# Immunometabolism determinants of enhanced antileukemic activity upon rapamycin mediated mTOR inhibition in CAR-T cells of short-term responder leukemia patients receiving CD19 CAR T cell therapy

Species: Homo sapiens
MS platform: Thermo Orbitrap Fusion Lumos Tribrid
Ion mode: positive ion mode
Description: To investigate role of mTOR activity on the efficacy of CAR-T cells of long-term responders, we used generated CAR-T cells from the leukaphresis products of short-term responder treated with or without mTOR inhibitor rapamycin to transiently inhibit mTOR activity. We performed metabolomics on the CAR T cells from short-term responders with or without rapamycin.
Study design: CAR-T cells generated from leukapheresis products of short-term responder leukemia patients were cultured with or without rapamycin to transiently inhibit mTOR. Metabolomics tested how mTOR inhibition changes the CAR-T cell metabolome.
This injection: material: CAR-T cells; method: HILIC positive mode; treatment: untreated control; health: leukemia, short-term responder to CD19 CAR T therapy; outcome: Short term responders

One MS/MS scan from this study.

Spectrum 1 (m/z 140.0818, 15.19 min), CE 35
pk 42.034 146 <C2H4N+ (loss of C4H6N2O)> / pk 43.018 40 <C2H3O+ (loss of C4H7N3)> / pk 44.049 90 <C2H6N+ (loss of C4H4N2O)> / pk 54.034 60 <C3H4N+ (loss of C3H6N2O)> / pk 55.054 23 / pk 56.049 72 <C3H6N+ (loss of C3H4N2O)> / pk 56.965 191 / pk 57.045 66 <C2H5N2+ (loss of C4H5NO)> / pk 57.935 23 / pk 58.029 999 <C2H4NO+ (loss of C4H6N2)> / pk 58.065 32 / pk 59.060 17 / pk 68.049 38 / pk 69.045 12 / pk 70.065 31 / pk 71.060 28 / pk 72.081 23 / pk 80.049 11 / pk 81.044 54 <C4H5N2+ (loss of C2H5NO)> / pk 82.029 12 / pk 82.052 13 / pk 82.065 37 / pk 83.060 26 / pk 84.044 12 / pk 95.060 34 / pk 97.076 42 <C5H9N2+ (loss of HNCO)> / pk 98.071 163 <C4H8N3+ (loss of C2H2O)> / pk 98.975 116 / pk 99.055 91 <C4H7N2O+ (loss of C2H3N)> / pk 99.091 13 / pk 116.986 97 / pk 122.071 34 / pk 123.055 25 / pk 123.091 15 / pk 134.996 31 / pk 140.082 83 <precursor>
Composition C6H10N3O+; not identified further.
